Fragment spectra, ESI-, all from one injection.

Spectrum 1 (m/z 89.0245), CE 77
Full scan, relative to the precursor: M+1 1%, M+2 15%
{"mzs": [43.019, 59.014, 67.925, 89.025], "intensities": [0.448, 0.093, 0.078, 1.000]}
Ion formula C3H5O3-; adduct and structure open. Estimated probability 1.00. RT 660 s.
Peaks:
  m/z 43.019 C2H3O- loss of CH2O2
  m/z 59.014 C2H3O2- loss of CH2O
  m/z 89.025 precursor

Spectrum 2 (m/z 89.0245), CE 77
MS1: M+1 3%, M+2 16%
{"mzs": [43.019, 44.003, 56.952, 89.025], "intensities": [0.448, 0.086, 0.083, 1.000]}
Ion formula C3H5O3-; adduct and structure open. Estimated probability 1.00. RT 624 s.
Peaks:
  m/z 43.019 C2H3O- loss of CH2O2
  m/z 89.025 precursor

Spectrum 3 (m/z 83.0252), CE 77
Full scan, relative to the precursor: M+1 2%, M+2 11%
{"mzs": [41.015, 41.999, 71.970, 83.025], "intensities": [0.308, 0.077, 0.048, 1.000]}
Ion formula C3H3N2O-; adduct and structure open. Estimated probability 1.00. RT 630 s.
Peaks:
  m/z 41.999 CNO- loss of C2H3N
  m/z 83.025 precursor
Structure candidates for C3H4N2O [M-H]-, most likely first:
  1,3-Dihydroimidazol-2-one, O=c1[nH]cc[nH]1 0.28
  Cyanoacetamide, N#CCC(N)=O 0.05
  4H-1,3-oxazol-5-imine, N=C1CN=CO1 0.04
  not listed 0.63

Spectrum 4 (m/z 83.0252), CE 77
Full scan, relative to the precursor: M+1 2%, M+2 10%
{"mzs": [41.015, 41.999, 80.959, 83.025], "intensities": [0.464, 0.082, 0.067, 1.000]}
Ion formula C3H3N2O-; adduct and structure open. Estimated probability 1.00. RT 659 s.
Peaks:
  m/z 41.999 CNO- loss of C2H3N
  m/z 83.025 precursor
Structure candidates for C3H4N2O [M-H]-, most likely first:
  1,3-Dihydroimidazol-2-one, O=c1[nH]cc[nH]1 0.28
  4H-1,3-oxazol-5-imine, N=C1CN=CO1 0.04
  Cyanoacetamide, N#CCC(N)=O 0.03
  not listed 0.65

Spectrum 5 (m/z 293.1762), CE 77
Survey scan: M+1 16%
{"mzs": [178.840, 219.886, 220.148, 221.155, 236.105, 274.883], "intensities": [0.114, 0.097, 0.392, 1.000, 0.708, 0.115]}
Formula only (level 4): ion C17H25O4-; adduct uncertain. RT 646 s.
Peaks:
  m/z 220.148 C14H20O2-•
  m/z 221.155 C14H21O2- loss of C3H4O2
  m/z 236.105 C13H16O4-•

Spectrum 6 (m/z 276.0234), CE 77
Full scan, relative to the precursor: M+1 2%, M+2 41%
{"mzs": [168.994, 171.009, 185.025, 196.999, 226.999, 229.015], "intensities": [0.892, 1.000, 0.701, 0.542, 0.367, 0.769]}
Unassigned. RT 633 s.

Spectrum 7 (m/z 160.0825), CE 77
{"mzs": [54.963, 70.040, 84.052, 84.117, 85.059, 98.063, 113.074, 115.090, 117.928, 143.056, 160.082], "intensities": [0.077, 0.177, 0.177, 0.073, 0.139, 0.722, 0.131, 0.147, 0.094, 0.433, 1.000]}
No annotation. RT 648 s.

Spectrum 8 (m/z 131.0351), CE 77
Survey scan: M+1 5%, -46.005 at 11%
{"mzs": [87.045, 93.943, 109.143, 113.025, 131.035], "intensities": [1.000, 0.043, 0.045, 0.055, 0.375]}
Ion formula C5H7O4-; adduct and structure open. Estimated probability 1.00. RT 661 s.
Peaks:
  m/z 87.045 C4H7O2- loss of CO2
  m/z 113.025 C5H5O3- loss of H2O
  m/z 131.035 precursor

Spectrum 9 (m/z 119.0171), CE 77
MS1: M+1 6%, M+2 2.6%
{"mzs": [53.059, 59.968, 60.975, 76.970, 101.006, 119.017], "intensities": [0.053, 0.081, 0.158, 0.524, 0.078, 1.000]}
Tentative composition C4H7O2S-. Estimated probability 0.51. RT 639 s.
Peaks:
  m/z 60.975 CHOS- loss of C3H6O
  m/z 76.970 CHO2S- loss of C3H6
  m/z 101.006 C4H5OS- loss of H2O
  m/z 119.017 precursor

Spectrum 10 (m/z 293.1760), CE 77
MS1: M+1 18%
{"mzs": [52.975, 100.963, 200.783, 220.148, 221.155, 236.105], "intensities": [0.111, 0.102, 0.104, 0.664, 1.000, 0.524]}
Formula only (level 4): ion C17H25O4-; adduct uncertain. RT 642 s.
Peaks:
  m/z 220.148 C14H20O2-•
  m/z 221.155 C14H21O2- loss of C3H4O2
  m/z 236.105 C13H16O4-•

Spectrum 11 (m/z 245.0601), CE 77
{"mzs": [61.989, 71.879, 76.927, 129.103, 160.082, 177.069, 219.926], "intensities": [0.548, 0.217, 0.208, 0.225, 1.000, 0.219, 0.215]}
Unassigned. RT 639 s.

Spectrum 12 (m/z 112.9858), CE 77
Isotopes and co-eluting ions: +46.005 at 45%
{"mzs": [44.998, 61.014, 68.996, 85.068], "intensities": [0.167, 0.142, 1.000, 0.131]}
C2F3O2-; most likely C2HF3O2 as [M-H]-. No structure assigned. Estimated probability 0.92. RT 640 s.
Peaks:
  m/z 68.996 CF3- loss of CO2
Structure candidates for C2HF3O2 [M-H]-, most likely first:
  Trifluoroacetic acid, O=C(O)C(F)(F)F 0.49
  2,2-difluoro-2-hydroxyacetyl fluoride, O=C(F)C(O)(F)F 0.11
  3,3,4-trifluorodioxetane, FC1OOC1(F)F 0.05
  not listed 0.35

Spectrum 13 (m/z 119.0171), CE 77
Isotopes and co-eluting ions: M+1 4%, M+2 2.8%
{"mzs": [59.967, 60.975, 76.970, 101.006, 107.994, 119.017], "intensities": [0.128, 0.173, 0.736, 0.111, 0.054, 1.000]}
Tentative composition C4H7O2S-. Estimated probability 0.51. RT 654 s.
Peaks:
  m/z 60.975 CHOS- loss of C3H6O
  m/z 76.970 CHO2S- loss of C3H6
  m/z 101.006 C4H5OS- loss of H2O
  m/z 119.017 precursor

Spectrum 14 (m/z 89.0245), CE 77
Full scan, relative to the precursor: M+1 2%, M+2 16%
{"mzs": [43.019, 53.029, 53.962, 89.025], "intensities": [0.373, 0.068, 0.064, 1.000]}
Ion formula C3H5O3-; adduct and structure open. Estimated probability 1.00. RT 635 s.
Peaks:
  m/z 43.019 C2H3O- loss of CH2O2
  m/z 89.025 precursor

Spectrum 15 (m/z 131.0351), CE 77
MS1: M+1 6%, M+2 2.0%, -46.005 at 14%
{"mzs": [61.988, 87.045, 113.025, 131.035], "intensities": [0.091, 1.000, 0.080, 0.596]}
Ion formula C5H7O4-; adduct and structure open. Estimated probability 1.00. RT 650 s.
Peaks:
  m/z 87.045 C4H7O2- loss of CO2
  m/z 113.025 C5H5O3- loss of H2O
  m/z 131.035 precursor

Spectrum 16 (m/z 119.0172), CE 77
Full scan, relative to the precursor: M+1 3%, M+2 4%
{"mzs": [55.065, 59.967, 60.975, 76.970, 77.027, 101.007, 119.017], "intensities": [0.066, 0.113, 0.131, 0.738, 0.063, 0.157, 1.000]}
Tentative composition C4H7O2S-. Estimated probability 0.51. RT 632 s.
Peaks:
  m/z 60.975 CHOS- loss of C3H6O
  m/z 76.970 CHO2S- loss of C3H6
  m/z 101.007 C4H5OS- loss of H2O
  m/z 119.017 precursor

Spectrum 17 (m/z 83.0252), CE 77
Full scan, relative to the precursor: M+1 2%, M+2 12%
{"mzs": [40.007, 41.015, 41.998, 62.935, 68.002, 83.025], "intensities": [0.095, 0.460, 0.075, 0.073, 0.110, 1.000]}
C3H3N2O-; most likely C3H4N2O as [M-H]-. No structure assigned. Estimated probability 0.97. RT 652 s.
Peaks:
  m/z 41.998 CNO- loss of C2H3N
  m/z 68.002 C2N2O-•
  m/z 83.025 precursor
Structure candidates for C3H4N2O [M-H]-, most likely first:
  N-cyanoacetamide, CC(=O)NC#N 0.43
  not listed 0.57

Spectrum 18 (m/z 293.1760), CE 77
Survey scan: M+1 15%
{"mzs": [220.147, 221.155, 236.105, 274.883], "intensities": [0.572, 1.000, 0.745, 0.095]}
C17H25O4-; most likely C17H26O4 as [M-H]-. No structure assigned. Estimated probability 0.97. RT 657 s.
Peaks:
  m/z 220.147 C14H20O2-•
  m/z 221.155 C14H21O2- loss of C3H4O2
  m/z 236.105 C13H16O4-•
Structure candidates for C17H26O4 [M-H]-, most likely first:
  CC(C)(C)C1=CC(O)(CCC(=O)O)C=C(C(C)(C)C)C1=O 0.36
  CCOC(=O)C1=CC(O)(C(C)(C)C)C(=O)C(C(C)(C)C)=C1 0.04
  (3,5-ditert-butyl-4-hydroxyphenyl) 3-hydroxypropanoate, CC(C)(C)c1cc(OC(=O)CCO)cc(C(C)(C)C)c1O 0.04
  not listed 0.56

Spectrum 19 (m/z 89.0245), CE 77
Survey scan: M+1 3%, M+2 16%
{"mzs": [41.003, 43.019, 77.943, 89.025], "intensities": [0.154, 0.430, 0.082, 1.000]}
Ion formula C3H5O3-; adduct and structure open. Estimated probability 1.00. RT 639 s.
Peaks:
  m/z 41.003 C2HO- loss of CH4O2
  m/z 43.019 C2H3O- loss of CH2O2
  m/z 89.025 precursor

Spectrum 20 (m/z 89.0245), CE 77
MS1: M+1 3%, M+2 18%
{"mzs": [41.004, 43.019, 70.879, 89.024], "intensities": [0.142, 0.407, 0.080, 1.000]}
Ion formula C3H5O3-; adduct and structure open. Estimated probability 1.00. RT 653 s.
Peaks:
  m/z 41.004 C2HO- loss of CH4O2
  m/z 43.019 C2H3O- loss of CH2O2
  m/z 89.024 precursor

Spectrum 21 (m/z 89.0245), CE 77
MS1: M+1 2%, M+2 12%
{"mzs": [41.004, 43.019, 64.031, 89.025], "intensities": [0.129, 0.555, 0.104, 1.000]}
Ion formula C3H5O3-; adduct and structure open. Estimated probability 1.00. RT 631 s.
Peaks:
  m/z 41.004 C2HO- loss of CH4O2
  m/z 43.019 C2H3O- loss of CH2O2
  m/z 89.025 precursor

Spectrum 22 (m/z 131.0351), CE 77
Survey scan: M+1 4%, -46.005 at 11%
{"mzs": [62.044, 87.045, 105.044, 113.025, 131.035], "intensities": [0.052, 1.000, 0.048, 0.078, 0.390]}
Ion formula C5H7O4-; adduct and structure open. Estimated probability 1.00. RT 657 s.
Peaks:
  m/z 87.045 C4H7O2- loss of CO2
  m/z 113.025 C5H5O3- loss of H2O
  m/z 131.035 precursor

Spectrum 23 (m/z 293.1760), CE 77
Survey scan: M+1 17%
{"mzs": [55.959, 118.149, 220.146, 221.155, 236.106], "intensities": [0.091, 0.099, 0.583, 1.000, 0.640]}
Ion formula C17H25O4-; adduct and structure open. Estimated probability 1.00. RT 638 s.
Peaks:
  m/z 220.146 C14H20O2-•
  m/z 221.155 C14H21O2- loss of C3H4O2
  m/z 236.106 C13H16O4-•

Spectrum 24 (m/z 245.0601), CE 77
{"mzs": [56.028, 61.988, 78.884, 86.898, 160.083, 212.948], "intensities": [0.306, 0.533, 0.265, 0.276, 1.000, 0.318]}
No annotation. RT 663 s.

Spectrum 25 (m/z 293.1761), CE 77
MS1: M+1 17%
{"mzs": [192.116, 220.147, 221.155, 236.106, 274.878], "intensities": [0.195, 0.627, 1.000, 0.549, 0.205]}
The ion is best explained as C17H25O4-. RT 630 s.
Peaks:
  m/z 192.116 C12H16O2-•
  m/z 220.147 C14H20O2-•
  m/z 221.155 C14H21O2- loss of C3H4O2
  m/z 236.106 C13H16O4-•

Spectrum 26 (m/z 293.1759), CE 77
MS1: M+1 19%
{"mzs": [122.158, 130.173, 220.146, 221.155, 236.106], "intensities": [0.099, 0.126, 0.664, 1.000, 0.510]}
Ion formula C17H25O4-; adduct and structure open. Estimated probability 1.00. RT 661 s.
Peaks:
  m/z 220.146 C14H20O2-•
  m/z 221.155 C14H21O2- loss of C3H4O2
  m/z 236.106 C13H16O4-•

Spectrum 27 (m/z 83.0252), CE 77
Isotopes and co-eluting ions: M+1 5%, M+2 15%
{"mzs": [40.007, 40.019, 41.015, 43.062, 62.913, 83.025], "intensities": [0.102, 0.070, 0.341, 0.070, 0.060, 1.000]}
C3H3N2O-; most likely C3H4N2O as [M-H]-. No structure assigned. Estimated probability 0.93. RT 637 s.
Peaks:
  m/z 40.019 C2H2N- loss of HNCO
  m/z 83.025 precursor

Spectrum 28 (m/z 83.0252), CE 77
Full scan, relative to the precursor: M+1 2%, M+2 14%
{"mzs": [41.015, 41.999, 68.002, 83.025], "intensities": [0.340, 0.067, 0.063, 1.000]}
C3H3N2O-; most likely C3H4N2O as [M-H]-. No structure assigned. Estimated probability 0.99. RT 633 s.
Peaks:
  m/z 41.999 CNO- loss of C2H3N
  m/z 68.002 C2N2O-•
  m/z 83.025 precursor
Structure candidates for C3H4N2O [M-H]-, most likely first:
  N-cyanoacetamide, CC(=O)NC#N 0.37
  not listed 0.63

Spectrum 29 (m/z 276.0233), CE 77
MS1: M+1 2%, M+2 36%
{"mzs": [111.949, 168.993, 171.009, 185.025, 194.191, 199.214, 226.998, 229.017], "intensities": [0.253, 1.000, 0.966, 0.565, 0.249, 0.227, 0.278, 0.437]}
Unknown. RT 661 s.

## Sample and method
Organism or sample type: Escherichia coli
Mass spectrometer: Thermo Orbitrap Exploris 240
This injection: strain: clinical isolate; material: bacterial cell pellet; time: 0 h; dose: 4x MIC
Study: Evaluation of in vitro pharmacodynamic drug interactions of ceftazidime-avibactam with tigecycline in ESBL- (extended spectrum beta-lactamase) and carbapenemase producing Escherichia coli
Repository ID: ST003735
